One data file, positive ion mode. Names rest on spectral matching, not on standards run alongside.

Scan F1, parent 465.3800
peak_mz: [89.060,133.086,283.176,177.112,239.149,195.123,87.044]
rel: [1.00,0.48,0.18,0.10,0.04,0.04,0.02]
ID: Assigned ions: 283.176 C12H27O7+, 239.149 C10H23O6+. Likely formula C25H52O7 ([M+H]+, ion C25H53O7+). Confidence 0.99. Retention 668 s.
Ranked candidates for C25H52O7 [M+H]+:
CCCCCCCCCCCCCOCCOCCOCCOCCOCCOCCO, p=18%
CCCCCCCCCCCC(C)OCCOCCOCCOCCOCCOCCO (in silico), p=9%
other, p=73%

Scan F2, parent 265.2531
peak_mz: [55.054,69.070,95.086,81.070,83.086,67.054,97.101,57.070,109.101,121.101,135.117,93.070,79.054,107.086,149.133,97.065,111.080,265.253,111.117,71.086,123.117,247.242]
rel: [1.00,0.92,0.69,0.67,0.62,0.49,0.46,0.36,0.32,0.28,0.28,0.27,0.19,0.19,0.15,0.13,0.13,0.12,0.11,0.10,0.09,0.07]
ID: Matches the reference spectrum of FA 18:1: C18H34O2, ion [M+H-H2O]+. The chain is known only by its carbons and double bonds. Retention 674 s.

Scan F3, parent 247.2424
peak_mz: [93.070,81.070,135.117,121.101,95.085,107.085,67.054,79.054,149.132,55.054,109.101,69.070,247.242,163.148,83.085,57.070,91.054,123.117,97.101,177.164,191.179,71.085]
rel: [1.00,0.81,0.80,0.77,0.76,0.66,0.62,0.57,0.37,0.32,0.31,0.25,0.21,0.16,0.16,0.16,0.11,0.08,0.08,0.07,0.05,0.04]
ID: Peaks explained: 93.070 C7H9+, 81.070 C6H9+. The ion is C18H31+. Confidence 1.00. Retention 674 s.

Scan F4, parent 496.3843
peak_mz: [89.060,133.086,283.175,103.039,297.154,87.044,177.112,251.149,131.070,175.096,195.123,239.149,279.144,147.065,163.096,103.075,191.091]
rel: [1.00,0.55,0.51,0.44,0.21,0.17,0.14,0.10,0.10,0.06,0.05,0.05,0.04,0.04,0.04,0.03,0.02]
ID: Peaks explained: 297.154 C12H25O8+, 283.175 C12H27O7+, 133.086 C6H13O3+, 103.039 C4H7O3+, 89.060 C4H9O2+, 87.044 C4H7O2+. Likely formula C25H50O8 ([M+NH4]+, ion C25H54NO8+). Class: Carboxylic acids and derivatives. Confidence 0.95. Retention 661 s.
Ranked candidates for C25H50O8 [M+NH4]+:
CCCCCCCCCCCCCOCCOCCOCCOCCOCCOCC(=O)O, p=7%
CCCCCCCCCCCCCOC(=O)COCCOCCOCCOCCOCCO (in silico), p=3%
other, p=90%

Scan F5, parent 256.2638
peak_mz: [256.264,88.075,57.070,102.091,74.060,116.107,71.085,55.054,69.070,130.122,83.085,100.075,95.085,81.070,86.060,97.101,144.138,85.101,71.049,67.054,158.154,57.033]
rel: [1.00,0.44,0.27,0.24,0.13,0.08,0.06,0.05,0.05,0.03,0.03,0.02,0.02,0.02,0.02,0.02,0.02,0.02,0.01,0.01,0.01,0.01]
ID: Main product ions: 102.091 C5H12NO+, 88.075 C4H10NO+, 57.070 C4H9+. Putatively Palmitamide (C16H33NO, [M+H]+): CCCCCCCCCCCCCCCC(N)=O Shorthand FA 16:0 amide. Chain isomers are possible. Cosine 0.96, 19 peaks. Retention 671 s.

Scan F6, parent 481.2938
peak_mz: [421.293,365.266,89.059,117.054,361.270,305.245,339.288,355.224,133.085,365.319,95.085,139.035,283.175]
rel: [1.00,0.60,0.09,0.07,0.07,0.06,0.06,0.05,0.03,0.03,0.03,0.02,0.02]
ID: Not annotated. Retention 671 s.

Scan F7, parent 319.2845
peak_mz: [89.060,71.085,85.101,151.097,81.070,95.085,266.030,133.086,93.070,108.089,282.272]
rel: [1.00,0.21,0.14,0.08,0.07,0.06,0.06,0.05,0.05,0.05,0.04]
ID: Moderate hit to Triethylene Glycol Monododecyl Ether, CCCCCCCCCCCCOCCOCCOCCO; C18H38O4 as [M+H]+. The formula is firmer than the structure. Chain isomers are possible. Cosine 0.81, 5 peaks. Retention 659 s.

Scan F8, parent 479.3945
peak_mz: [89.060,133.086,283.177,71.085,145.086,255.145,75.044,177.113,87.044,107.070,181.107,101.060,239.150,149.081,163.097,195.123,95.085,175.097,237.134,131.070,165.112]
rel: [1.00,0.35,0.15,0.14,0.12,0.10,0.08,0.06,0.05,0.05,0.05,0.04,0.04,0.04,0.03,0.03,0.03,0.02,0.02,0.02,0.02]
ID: Fragments: 255.145 C10H23O7+, 145.086 C7H13O3+, 75.044 C3H7O2+, 71.085 C5H11+. Likely formula C26H54O7 ([M+H]+, ion C26H55O7+). Confidence 0.94. Retention 683 s.
Ranked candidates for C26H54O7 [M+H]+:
3,6,9,12,15,18-Hexaoxadotriacontan-1-ol, CCCCCCCCCCCCCCOCCOCCOCCOCCOCCOCCO, p=29%
CCCCCCCCCCCCC(C)OCCOCCOCCOCCOCCOCCO (in silico), p=5%
other, p=66%

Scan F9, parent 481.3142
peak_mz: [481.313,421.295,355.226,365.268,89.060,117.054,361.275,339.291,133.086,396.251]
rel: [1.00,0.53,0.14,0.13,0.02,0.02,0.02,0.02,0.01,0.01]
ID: Fragments: 421.295 C25H41O5+, 365.268 C22H37O4+. Likely formula C25H46O7 ([M+Na]+, ion C25H46NaO7+). Class: Fatty Acyls. Confidence 0.97. Retention 670 s.
Ranked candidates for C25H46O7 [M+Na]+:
CCCCCCCCCCCCCCCC(CC(=O)OC(CO)COC(C)=O)OC(C)=O, p=10%
other, p=90%

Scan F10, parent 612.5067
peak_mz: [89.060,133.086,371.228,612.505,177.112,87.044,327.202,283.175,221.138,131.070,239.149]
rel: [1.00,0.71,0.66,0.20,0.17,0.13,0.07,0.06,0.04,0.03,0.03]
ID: Likely formula C32H66O9 ([M+NH4]+, ion C32H70NO9+). Confidence 0.95. Retention 681 s.
Ranked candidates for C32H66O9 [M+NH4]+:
CCCCCCCCCCCCCCCCOCCOCCOCCOCCOCCOCCOCCOCCO, p=49%
CCCCCCCCCCCCCCC(C)OCCOCCOCCOCCOCCOCCOCCOCCO (in silico), p=3%
other, p=48%

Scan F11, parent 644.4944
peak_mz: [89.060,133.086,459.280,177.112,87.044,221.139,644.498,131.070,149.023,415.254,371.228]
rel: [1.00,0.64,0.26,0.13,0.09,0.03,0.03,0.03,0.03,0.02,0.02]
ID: Assigned ions: 133.086 C6H13O3+, 89.060 C4H9O2+. Likely formula C32H66O11 ([M+NH4]+, ion C32H70NO11+). Confidence 0.90. Retention 664 s.
Ranked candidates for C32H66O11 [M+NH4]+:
CCCCCCCCCCCCOCCOCCOCCOCCOCCOCCOCCOCCOCCOCCO, p=37%
CC(C)CC(C)CC(CC(C)C)OCCOCCOCCOCCOCCOCCOCCOCCOCCOCCO, p=6%
CCCCCCCCCCC(C)OCCOCCOCCOCCOCCOCCOCCOCCOCCOCCO (in silico), p=4%
other, p=53%

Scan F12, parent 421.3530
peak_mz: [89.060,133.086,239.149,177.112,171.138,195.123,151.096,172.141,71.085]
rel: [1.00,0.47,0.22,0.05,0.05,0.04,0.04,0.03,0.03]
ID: Peaks explained: 239.149 C10H23O6+, 171.138 C10H19O2+. Likely formula C23H48O6 ([M+H]+, ion C23H49O6+). Confidence 0.99. Retention 668 s.
Ranked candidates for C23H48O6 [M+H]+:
2-[2-[2-[2-(2-tridecoxyethoxy)ethoxy]ethoxy]ethoxy]ethanol, CCCCCCCCCCCCCOCCOCCOCCOCCOCCO, p=16%
CCCCCCCCCCCC(C)OCCOCCOCCOCCOCCO (in silico), p=8%
other, p=76%

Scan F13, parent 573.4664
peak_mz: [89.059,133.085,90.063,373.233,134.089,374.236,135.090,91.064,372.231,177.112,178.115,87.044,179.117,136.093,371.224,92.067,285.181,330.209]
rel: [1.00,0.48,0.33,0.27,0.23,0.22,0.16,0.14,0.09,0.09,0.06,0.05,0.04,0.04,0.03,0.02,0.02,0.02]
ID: No confident match or formula. Retention 665 s.

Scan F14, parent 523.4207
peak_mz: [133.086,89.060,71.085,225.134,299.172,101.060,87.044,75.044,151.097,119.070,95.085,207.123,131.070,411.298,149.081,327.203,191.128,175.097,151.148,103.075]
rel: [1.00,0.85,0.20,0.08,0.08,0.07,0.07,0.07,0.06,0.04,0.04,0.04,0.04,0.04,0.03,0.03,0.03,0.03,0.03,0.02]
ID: Likely formula C28H58O8 ([M+H]+, ion C28H59O8+). Confidence 0.91. Retention 679 s.
Ranked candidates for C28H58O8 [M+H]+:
CCCCCCCCCCCCCCOCCOCCOCCOCCOCCOCCOCCO, p=40%
CCCCCCCCCCCCC(C)OCCOCCOCCOCCOCCOCCOCCO (in silico), p=4%
other, p=56%

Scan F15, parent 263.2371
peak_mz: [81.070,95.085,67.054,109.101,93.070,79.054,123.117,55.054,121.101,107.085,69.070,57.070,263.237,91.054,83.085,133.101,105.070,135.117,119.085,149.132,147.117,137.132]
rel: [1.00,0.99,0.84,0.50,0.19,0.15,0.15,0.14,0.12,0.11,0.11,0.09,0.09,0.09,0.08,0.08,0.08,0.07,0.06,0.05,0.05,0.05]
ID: Fragments: 109.101 C8H13+, 95.085 C7H11+, 81.070 C6H9+, 67.054 C5H7+. The ion is C18H31O+. Confidence 1.00. Retention 652 s.

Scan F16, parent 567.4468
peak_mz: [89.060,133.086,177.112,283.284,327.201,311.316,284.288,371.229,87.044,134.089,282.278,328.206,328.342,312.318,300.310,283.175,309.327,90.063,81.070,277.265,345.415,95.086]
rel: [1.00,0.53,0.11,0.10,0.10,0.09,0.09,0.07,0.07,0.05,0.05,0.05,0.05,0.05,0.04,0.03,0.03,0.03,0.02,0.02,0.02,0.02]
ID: Peaks explained: 177.112 C8H17O4+, 133.086 C6H13O3+, 89.060 C4H9O2+. Likely formula C30H62O9 ([M+H]+, ion C30H63O9+). Confidence 0.95. Retention 685 s.
Ranked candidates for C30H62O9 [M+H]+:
CCCCCCCCCCCCCCOCCOCCOCCOCCOCCOCCOCCOCCO, p=30%
other, p=70%

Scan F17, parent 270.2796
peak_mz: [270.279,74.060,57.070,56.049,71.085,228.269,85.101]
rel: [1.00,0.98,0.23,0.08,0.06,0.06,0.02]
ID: Main product ions: 74.060 C3H8NO+, 57.070 C4H9+, 56.049 C3H6N+. The ion is C17H36NO+. May be an in-source fragment. Confidence 1.00. Retention 690 s.

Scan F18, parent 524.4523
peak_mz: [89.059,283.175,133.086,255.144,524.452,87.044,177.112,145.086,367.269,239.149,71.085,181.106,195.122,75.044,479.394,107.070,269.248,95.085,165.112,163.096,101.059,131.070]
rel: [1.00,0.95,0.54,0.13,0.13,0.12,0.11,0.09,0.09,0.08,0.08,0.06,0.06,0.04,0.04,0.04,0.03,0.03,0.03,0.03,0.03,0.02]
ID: Main product ions: 283.175 C12H27O7+, 255.144 C10H23O7+. Likely formula C28H58O7 ([M+NH4]+, ion C28H62NO7+). Confidence 0.91. Retention 682 s.
Ranked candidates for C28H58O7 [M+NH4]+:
CCCCCCCCCCCCCCCCOCCOCCOCCOCCOCCOCCO, p=45%
CCCCCCCCCCCCCCC(C)OCCOCCOCCOCCOCCOCCO (in silico), p=4%
other, p=51%

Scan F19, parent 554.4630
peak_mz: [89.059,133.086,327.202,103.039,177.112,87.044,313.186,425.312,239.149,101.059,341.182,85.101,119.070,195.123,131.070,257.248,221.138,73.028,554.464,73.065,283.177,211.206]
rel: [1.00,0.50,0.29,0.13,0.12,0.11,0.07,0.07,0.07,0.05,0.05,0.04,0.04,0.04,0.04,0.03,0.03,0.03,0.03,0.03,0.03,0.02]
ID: Fragment formulas: 425.312 C21H45O8+, 327.202 C14H31O8+, 313.186 C13H29O8+, 239.149 C10H23O6+, 103.039 C4H7O3+, 87.044 C4H7O2+. Likely formula C29H60O8 ([M+NH4]+, ion C29H64NO8+). Confidence 0.95. Retention 687 s.
Ranked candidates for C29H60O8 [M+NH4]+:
CCCCCCCCCCCCCCCOCCOCCOCCOCCOCCOCCOCCO, p=24%
CCCCCCCCCCCCCC(C)OCCOCCOCCOCCOCCOCCOCCO (in silico), p=6%
other, p=70%

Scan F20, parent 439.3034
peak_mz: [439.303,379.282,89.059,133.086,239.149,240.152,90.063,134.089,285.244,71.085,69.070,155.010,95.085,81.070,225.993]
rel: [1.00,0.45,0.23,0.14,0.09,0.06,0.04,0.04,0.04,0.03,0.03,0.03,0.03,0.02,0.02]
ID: Main product ions: 379.282 C21H40NaO4+, 239.149 C10H23O6+, 95.085 C7H11+, 81.070 C6H9+, 71.085 C5H11+, 69.070 C5H9+. Likely formula C23H44O6 ([M+Na]+, ion C23H44NaO6+). Confidence 0.96. Retention 654 s.

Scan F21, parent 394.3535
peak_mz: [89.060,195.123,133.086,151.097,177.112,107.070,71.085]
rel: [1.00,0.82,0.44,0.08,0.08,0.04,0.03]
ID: Assigned ions: 195.123 C8H19O5+, 151.097 C6H15O4+. Likely formula C21H44O5 ([M+NH4]+, ion C21H48NO5+). Class: Organooxygen compounds. Confidence 0.98. Retention 668 s.
Ranked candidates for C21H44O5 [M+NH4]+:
2-[2-[2-(2-tridecoxyethoxy)ethoxy]ethoxy]ethanol, CCCCCCCCCCCCCOCCOCCOCCOCCO, p=13%
2-[2-[2-(2-tridecan-7-yloxyethoxy)ethoxy]ethoxy]ethanol, CCCCCCC(CCCCCC)OCCOCCOCCOCCO, p=6%
CCCCCCCCCCCC(C)OCCOCCOCCOCCO (in silico), p=4%
other, p=77%

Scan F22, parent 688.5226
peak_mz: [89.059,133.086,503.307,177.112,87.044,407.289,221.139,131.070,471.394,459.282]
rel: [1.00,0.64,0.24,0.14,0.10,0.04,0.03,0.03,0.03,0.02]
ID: Assigned ions: 133.086 C6H13O3+, 89.059 C4H9O2+. Likely formula C34H70O12 ([M+NH4]+, ion C34H74NO12+). Confidence 0.89. Retention 691 s.
Ranked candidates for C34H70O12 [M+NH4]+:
CCCCCCCCCCCCOCCOCCOCCOCCOCCOCCOCCOCCOCCOCCOCCO, p=36%
CCCCCCCCCCC(C)OCCOCCOCCOCCOCCOCCOCCOCCOCCOCCOCCO (in silico), p=4%
other, p=60%

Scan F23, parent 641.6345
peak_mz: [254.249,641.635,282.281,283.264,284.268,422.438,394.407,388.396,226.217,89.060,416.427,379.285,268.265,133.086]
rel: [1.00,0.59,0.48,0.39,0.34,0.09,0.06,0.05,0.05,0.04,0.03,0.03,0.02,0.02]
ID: Unknown. Retention 652 s.

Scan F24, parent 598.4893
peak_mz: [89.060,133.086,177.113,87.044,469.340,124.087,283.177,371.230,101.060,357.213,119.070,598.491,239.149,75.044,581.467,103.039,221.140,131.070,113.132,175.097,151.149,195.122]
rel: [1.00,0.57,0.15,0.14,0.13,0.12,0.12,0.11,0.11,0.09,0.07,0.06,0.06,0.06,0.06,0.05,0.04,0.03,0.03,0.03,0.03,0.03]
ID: Fragment formulas: 239.149 C10H23O6+, 119.070 C5H11O3+, 103.039 C4H7O3+, 101.060 C5H9O2+, 87.044 C4H7O2+, 75.044 C3H7O2+. Likely formula C31H64O9 ([M+NH4]+, ion C31H68NO9+). Confidence 0.93. Retention 684 s.

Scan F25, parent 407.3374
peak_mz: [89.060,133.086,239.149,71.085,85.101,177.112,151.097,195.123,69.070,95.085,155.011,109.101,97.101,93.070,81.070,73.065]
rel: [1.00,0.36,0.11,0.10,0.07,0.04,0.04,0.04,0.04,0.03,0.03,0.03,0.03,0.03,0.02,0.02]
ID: Main product ions: 239.149 C10H23O6+, 195.123 C8H19O5+, 151.097 C6H15O4+, 85.101 C6H13+, 71.085 C5H11+, 69.070 C5H9+. C22H46O6, [M+H]+: Laureth-5 or an isomer (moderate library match). C(COCCOCCOCCO)OCCOCCCCCCCCCCCC Chain isomers are possible. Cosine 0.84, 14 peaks. Retention 658 s.

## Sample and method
Source: Streptomyces coelicolor
Acquired on: Orbitrap ID-X
Preparation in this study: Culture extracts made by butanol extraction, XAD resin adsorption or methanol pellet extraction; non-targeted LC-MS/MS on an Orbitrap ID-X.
Method: Orbitrap ID-X LC-MS/MS
Extract: butanol
Dataset: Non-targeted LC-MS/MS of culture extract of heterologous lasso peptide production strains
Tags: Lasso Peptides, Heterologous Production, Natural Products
